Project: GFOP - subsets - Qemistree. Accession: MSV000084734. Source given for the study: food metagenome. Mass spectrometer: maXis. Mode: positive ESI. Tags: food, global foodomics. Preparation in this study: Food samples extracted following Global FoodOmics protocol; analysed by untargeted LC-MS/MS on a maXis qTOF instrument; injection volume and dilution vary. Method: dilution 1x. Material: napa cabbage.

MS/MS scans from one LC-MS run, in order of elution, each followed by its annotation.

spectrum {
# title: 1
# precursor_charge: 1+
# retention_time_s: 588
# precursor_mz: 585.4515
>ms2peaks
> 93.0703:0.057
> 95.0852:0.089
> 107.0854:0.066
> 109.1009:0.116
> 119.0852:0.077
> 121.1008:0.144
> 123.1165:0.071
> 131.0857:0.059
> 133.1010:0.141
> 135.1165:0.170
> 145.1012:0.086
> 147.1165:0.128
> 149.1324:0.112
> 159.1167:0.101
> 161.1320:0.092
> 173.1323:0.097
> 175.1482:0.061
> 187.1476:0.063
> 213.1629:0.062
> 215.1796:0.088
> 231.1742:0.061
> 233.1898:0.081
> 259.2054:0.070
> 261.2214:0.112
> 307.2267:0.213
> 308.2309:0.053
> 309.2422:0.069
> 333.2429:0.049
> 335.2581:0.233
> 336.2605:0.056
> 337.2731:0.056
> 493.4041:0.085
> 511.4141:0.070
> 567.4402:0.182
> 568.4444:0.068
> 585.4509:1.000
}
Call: Ion formula C37H61O5+; adduct and structure open. Class: Glycerolipids.
Fragment ions: 93.0703: C7H9+ | 95.0852: C7H11+ | 107.0854: C8H11+ | 109.1009: C8H13+ | 119.0852: C9H11+ | 121.1008: C9H13+ | 123.1165: C9H15+ | 131.0857: C10H11+ | 133.1010: C10H13+ | 135.1165: C10H15+ | 145.1012: C11H13+ | 147.1165: C11H15+ | 149.1324: C11H17+ | 159.1167: C12H15+ | 161.1320: C12H17+ | 173.1323: C13H17+ | 175.1482: C13H19+ | 187.1476: C14H19+ | 213.1629: C16H21+ | 215.1796: C16H23+ | 231.1742: C16H23O+ | 233.1898: C16H25O+ | 259.2054: C18H27O+ | 261.2214: C18H29O+ | 307.2267: C19H31O3+ | 309.2422: C19H33O3+ | 333.2429: C21H33O3+ | 335.2581: C21H35O3+ | 337.2731: C21H37O3+ | 493.4041: C34H53O2+ | 511.4141: C34H55O3+ | 567.4402: C37H59O4+ | 585.4509: precursor

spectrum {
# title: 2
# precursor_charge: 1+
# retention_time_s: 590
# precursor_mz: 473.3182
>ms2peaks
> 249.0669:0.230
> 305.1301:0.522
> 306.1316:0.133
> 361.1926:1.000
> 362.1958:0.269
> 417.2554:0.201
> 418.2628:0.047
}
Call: Ion C29H46O3P+, likely [M+H]+ of C29H45O3P; structure open.
Ranked candidates for C29H45O3P [M+H]+: CC(C)(C)c1ccc(OP(C)(=O)Oc2ccc(C(C)(C)C)cc2C(C)(C)C)c(C(C)(C)C)c1 0.25 | bis(2,4-ditert-butylphenyl) methyl phosphite, COP(Oc1ccc(C(C)(C)C)cc1C(C)(C)C)Oc1ccc(C(C)(C)C)cc1C(C)(C)C 0.14 | Cc1cc(C(C)(C)C)c(OP(O)Oc2ccc(C(C)(C)C)cc2C(C)(C)C)c(C(C)(C)C)c1 0.11 | not listed 0.50
Fragment ions: 249.0669: C13H14O3P+ | 305.1301: C17H22O3P+ | 361.1926: C21H30O3P+ | 417.2554: C25H38O3P+

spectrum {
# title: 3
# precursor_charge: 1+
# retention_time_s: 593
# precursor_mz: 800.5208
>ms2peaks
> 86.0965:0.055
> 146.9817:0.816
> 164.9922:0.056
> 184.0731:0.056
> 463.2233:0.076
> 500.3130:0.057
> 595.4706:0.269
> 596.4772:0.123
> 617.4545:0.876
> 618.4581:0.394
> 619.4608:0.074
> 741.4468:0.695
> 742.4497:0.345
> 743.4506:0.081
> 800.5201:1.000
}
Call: Ion C44H76NNaO8P+, likely [M+Na]+ of C44H76NO8P; structure open.
Fragment ions: 86.0965: C5H12N+ | 146.9817: C2H5NaO4P+ | 164.9922: C2H7NaO5P+ | 500.3130: C26H47NO6P+ | 741.4468: C41H67NaO8P+ | 800.5201: precursor

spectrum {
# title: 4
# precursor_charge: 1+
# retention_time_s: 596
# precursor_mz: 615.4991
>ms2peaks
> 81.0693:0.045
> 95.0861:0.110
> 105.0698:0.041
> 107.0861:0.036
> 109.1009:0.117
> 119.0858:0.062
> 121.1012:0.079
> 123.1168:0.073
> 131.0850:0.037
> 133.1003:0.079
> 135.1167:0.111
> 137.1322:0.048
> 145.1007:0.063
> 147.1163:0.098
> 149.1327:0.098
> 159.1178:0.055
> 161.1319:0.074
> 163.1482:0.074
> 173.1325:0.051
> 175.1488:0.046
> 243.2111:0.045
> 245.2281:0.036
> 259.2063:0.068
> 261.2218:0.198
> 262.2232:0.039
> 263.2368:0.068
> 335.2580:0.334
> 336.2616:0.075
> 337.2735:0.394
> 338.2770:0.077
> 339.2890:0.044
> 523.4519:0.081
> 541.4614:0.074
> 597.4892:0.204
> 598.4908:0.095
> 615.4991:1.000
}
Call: Best ion formula, uncertain: C39H67O5+.
Fragment ions: 81.0693: C6H9+ | 95.0861: C7H11+ | 105.0698: C8H9+ | 107.0861: C8H11+ | 109.1009: C8H13+ | 119.0858: C9H11+ | 121.1012: C9H13+ | 123.1168: C9H15+ | 131.0850: C10H11+ | 133.1003: C10H13+ | 135.1167: C10H15+ | 137.1322: C10H17+ | 145.1007: C11H13+ | 147.1163: C11H15+ | 149.1327: C11H17+ | 161.1319: C12H17+ | 163.1482: C12H19+ | 173.1325: C13H17+ | 175.1488: C13H19+ | 243.2111: C18H27+ | 259.2063: C18H27O+ | 261.2218: C18H29O+ | 263.2368: C18H31O+ | 335.2580: C21H35O3+ | 337.2735: C21H37O3+ | 339.2890: C21H39O3+ | 523.4519: C36H59O2+ | 541.4614: C36H61O3+ | 597.4892: C39H65O4+ | 615.4991: precursor

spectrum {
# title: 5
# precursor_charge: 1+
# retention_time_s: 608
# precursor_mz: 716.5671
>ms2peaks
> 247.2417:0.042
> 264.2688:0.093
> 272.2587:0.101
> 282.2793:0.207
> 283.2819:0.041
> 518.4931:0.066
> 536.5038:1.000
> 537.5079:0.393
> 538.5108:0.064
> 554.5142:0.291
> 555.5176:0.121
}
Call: Ion C40H78NO9+, likely [M+H]+ of C40H77NO9; structure open. Class: Sphingolipids.
Fragment ions: 247.2417: C18H31+ | 264.2688: C18H34N+ | 272.2587: C16H34NO2+ | 282.2793: C18H36NO+ | 518.4931: C34H64NO2+ | 536.5038: C34H66NO3+ | 554.5142: C34H68NO4+

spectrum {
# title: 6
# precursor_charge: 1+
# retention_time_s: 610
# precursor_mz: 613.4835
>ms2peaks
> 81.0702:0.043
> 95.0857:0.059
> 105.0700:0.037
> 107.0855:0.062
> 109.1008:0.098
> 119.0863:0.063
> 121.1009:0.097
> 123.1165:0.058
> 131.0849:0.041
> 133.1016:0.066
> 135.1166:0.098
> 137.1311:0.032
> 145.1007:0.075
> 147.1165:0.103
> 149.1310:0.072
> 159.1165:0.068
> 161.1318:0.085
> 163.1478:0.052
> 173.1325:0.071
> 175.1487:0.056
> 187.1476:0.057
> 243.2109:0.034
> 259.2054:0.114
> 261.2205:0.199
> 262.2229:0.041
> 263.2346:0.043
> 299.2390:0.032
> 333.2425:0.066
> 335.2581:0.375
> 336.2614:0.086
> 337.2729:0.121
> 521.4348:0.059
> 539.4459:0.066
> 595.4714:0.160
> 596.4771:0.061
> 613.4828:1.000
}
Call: Ion C39H65O5+, likely [M+H]+ of C39H64O5; structure open.
Fragment ions: 81.0702: C6H9+ | 95.0857: C7H11+ | 105.0700: C8H9+ | 107.0855: C8H11+ | 109.1008: C8H13+ | 119.0863: C9H11+ | 121.1009: C9H13+ | 123.1165: C9H15+ | 131.0849: C10H11+ | 133.1016: C10H13+ | 135.1166: C10H15+ | 145.1007: C11H13+ | 147.1165: C11H15+ | 159.1165: C12H15+ | 161.1318: C12H17+ | 163.1478: C12H19+ | 173.1325: C13H17+ | 175.1487: C13H19+ | 187.1476: C14H19+ | 243.2109: C18H27+ | 259.2054: C18H27O+ | 261.2205: C18H29O+ | 333.2425: C21H33O3+ | 335.2581: C21H35O3+ | 337.2729: C21H37O3+ | 521.4348: C36H57O2+ | 539.4459: C36H59O3+ | 595.4714: C39H63O4+ | 613.4828: precursor

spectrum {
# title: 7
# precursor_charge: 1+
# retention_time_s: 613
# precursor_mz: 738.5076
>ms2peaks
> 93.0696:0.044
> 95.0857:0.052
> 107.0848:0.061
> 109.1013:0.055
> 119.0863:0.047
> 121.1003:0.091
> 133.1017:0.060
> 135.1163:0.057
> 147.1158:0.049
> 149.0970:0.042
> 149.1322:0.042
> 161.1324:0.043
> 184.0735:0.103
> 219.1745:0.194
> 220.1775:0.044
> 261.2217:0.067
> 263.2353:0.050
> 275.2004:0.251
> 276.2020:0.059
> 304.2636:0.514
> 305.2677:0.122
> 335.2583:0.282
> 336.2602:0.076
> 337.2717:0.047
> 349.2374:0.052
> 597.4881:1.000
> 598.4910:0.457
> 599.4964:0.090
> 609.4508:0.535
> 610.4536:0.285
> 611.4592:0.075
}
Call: Ion formula C41H73NO8P+; adduct and structure open.
Fragment ions: 93.0696: C7H9+ | 95.0857: C7H11+ | 107.0848: C8H11+ | 109.1013: C8H13+ | 119.0863: C9H11+ | 121.1003: C9H13+ | 133.1017: C10H13+ | 135.1163: C10H15+ | 147.1158: C11H15+ | 149.1322: C11H17+ | 161.1324: C12H17+ | 184.0735: C5H15NO4P+ | 219.1745: C15H23O+ | 261.2217: C18H29O+ | 275.2004: C18H27O2+ | 304.2636: C20H34NO+ | 335.2583: C21H35O3+ | 349.2374: C21H33O4+ | 597.4881: C39H65O4+

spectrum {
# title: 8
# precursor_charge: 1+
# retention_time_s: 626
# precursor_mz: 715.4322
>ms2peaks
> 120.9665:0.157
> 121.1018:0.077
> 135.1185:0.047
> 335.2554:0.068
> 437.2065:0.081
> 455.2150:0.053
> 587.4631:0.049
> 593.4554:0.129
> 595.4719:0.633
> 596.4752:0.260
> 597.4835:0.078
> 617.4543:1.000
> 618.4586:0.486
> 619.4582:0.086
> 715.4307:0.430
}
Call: Ion C39H65NaO8P+, likely [M+Na]+ of C39H65O8P; structure open. Class: Glycerophospholipids.
Fragment ions: 121.1018: C9H13+ | 335.2554: C19H36NaO3+ | 455.2150: C21H37NaO7P+ | 593.4554: C37H62NaO4+ | 595.4719: C37H64NaO4+ | 617.4543: C39H62NaO4+ | 715.4307: precursor

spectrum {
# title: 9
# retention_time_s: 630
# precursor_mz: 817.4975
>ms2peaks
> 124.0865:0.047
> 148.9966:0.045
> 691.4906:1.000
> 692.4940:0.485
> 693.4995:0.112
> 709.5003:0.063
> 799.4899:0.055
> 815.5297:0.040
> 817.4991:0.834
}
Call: Unassigned.

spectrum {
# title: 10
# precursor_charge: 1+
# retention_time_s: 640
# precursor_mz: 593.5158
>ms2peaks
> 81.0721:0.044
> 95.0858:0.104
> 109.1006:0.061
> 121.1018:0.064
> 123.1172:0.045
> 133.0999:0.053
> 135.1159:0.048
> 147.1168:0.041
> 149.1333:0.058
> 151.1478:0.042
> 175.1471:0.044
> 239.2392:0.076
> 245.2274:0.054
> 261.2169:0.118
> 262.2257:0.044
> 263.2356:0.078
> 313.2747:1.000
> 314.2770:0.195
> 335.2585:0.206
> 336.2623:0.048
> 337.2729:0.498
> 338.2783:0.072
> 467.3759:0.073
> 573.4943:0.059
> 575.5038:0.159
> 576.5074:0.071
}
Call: Ion C37H69O5+, likely [M+H]+ of C37H68O5; structure open. Class: Glycerolipids.
Fragment ions: 95.0858: C7H11+ | 109.1006: C8H13+ | 121.1018: C9H13+ | 123.1172: C9H15+ | 135.1159: C10H15+ | 147.1168: C11H15+ | 149.1333: C11H17+ | 151.1478: C11H19+ | 175.1471: C13H19+ | 263.2356: C18H31O+ | 313.2747: C19H37O3+ | 335.2585: C21H35O3+ | 337.2729: C21H37O3+ | 575.5038: C37H67O4+

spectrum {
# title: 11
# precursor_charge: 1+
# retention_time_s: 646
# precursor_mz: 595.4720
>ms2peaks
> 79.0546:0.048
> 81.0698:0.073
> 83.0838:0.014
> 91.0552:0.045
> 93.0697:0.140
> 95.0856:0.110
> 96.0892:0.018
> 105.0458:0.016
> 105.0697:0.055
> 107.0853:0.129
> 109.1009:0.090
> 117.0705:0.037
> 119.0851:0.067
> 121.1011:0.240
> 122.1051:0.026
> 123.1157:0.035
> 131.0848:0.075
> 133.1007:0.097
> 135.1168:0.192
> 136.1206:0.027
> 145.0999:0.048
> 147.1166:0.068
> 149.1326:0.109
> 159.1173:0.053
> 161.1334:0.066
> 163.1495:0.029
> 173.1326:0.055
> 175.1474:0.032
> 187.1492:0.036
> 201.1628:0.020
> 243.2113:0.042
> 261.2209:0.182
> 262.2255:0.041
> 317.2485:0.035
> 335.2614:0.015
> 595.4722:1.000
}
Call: Ion formula C39H63O4+; adduct and structure open.
Fragment ions: 79.0546: C6H7+ | 81.0698: C6H9+ | 93.0697: C7H9+ | 95.0856: C7H11+ | 105.0697: C8H9+ | 107.0853: C8H11+ | 109.1009: C8H13+ | 117.0705: C9H9+ | 119.0851: C9H11+ | 121.1011: C9H13+ | 131.0848: C10H11+ | 133.1007: C10H13+ | 135.1168: C10H15+ | 147.1166: C11H15+ | 149.1326: C11H17+ | 159.1173: C12H15+ | 173.1326: C13H17+ | 175.1474: C13H19+ | 201.1628: C15H21+ | 243.2113: C18H27+ | 261.2209: C18H29O+ | 317.2485: C21H33O2+ | 595.4722: precursor

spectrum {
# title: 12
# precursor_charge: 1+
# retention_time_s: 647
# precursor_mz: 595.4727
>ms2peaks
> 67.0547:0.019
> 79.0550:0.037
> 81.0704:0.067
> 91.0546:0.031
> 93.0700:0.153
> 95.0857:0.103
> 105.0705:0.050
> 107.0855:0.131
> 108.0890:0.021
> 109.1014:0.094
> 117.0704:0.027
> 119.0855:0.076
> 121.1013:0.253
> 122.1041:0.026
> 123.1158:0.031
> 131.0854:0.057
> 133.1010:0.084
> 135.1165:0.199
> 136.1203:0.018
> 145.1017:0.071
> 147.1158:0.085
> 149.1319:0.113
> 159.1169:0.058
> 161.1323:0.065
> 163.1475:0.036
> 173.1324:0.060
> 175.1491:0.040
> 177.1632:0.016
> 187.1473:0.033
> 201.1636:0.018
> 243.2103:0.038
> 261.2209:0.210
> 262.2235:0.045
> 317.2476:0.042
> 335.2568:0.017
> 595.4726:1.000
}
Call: Ion formula C39H63O4+; adduct and structure open.
Fragment ions: 67.0547: C5H7+ | 79.0550: C6H7+ | 81.0704: C6H9+ | 91.0546: C7H7+ | 93.0700: C7H9+ | 95.0857: C7H11+ | 105.0705: C8H9+ | 107.0855: C8H11+ | 109.1014: C8H13+ | 117.0704: C9H9+ | 119.0855: C9H11+ | 121.1013: C9H13+ | 123.1158: C9H15+ | 131.0854: C10H11+ | 133.1010: C10H13+ | 135.1165: C10H15+ | 145.1017: C11H13+ | 147.1158: C11H15+ | 149.1319: C11H17+ | 159.1169: C12H15+ | 161.1323: C12H17+ | 163.1475: C12H19+ | 173.1324: C13H17+ | 177.1632: C13H21+ | 187.1473: C14H19+ | 201.1636: C15H21+ | 243.2103: C18H27+ | 261.2209: C18H29O+ | 317.2476: C21H33O2+ | 335.2568: C21H35O3+ | 595.4726: precursor

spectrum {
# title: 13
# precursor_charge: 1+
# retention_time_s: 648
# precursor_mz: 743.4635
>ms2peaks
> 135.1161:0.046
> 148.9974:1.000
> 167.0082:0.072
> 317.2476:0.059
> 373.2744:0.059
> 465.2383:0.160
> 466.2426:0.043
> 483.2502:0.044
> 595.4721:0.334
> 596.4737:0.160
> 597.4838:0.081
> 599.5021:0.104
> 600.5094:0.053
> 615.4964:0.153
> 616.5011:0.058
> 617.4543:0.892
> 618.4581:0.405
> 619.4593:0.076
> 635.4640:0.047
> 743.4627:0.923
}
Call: Ion formula C41H69NaO8P+; adduct and structure open. This ion alone may not settle the call.
Fragment ions: 135.1161: C10H15+ | 148.9974: C2H7NaO4P+ | 167.0082: C2H9NaO5P+ | 317.2476: C21H33O2+ | 373.2744: C24H37O3+ | 483.2502: C25H40O7P+ | 595.4721: C39H63O4+ | 597.4838: C37H66NaO4+ | 743.4627: precursor

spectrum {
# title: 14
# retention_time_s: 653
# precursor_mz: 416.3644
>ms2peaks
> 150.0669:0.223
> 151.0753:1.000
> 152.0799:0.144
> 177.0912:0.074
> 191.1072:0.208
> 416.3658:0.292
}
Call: Not annotated.

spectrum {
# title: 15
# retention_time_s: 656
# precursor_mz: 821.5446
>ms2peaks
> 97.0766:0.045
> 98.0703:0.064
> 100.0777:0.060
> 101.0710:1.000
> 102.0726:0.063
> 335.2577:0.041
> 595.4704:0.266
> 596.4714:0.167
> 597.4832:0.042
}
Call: Unassigned.

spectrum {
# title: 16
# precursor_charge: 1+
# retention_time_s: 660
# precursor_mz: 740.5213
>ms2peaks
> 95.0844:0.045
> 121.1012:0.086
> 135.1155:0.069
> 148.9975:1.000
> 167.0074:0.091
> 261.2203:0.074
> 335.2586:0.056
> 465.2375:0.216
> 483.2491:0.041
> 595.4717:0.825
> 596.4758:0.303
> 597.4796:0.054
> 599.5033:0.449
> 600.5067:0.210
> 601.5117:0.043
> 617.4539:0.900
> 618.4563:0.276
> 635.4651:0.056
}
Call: Fragments are those of a phosphatidylethanolamine. Mass fits PE 36:4, C41H74NO8P, as [M+H]+.
Fragment ions: 121.1012: C9H13+ | 261.2203: C18H29O+ | 335.2586: C21H35O3+ | 483.2491: C25H40O7P+ | 599.5033: C39H67O4+ | 617.4539: C34H66O7P+

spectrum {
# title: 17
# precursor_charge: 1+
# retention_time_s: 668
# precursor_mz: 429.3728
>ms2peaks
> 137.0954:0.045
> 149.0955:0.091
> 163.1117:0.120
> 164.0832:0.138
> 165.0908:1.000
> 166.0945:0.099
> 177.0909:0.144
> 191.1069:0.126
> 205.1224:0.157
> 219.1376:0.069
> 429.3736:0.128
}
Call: Ion formula C29H49O2+; adduct and structure open.
Fragment ions: 137.0954: C9H13O+ | 149.0955: C10H13O+ | 163.1117: C11H15O+ | 164.0832: C10H12O2+• | 165.0908: C10H13O2+ | 177.0909: C11H13O2+ | 191.1069: C12H15O2+ | 205.1224: C13H17O2+ | 219.1376: C14H19O2+ | 429.3736: precursor

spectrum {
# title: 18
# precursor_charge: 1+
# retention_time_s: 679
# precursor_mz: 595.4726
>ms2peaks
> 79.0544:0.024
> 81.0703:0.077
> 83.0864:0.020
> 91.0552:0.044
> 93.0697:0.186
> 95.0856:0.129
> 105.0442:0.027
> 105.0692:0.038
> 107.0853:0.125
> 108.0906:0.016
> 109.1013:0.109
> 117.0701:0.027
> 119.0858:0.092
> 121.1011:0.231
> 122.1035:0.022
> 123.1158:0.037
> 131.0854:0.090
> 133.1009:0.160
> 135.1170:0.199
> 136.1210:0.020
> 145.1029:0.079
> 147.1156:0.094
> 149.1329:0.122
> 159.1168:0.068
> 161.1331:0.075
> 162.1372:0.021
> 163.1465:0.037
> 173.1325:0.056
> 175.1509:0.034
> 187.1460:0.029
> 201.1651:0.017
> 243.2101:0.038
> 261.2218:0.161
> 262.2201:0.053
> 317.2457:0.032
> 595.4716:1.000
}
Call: Ion formula C39H63O4+; adduct and structure open.
Fragment ions: 79.0544: C6H7+ | 81.0703: C6H9+ | 83.0864: C6H11+ | 93.0697: C7H9+ | 95.0856: C7H11+ | 105.0692: C8H9+ | 107.0853: C8H11+ | 109.1013: C8H13+ | 117.0701: C9H9+ | 119.0858: C9H11+ | 121.1011: C9H13+ | 123.1158: C9H15+ | 131.0854: C10H11+ | 133.1009: C10H13+ | 135.1170: C10H15+ | 149.1329: C11H17+ | 159.1168: C12H15+ | 161.1331: C12H17+ | 173.1325: C13H17+ | 243.2101: C18H27+ | 261.2218: C18H29O+ | 595.4716: precursor
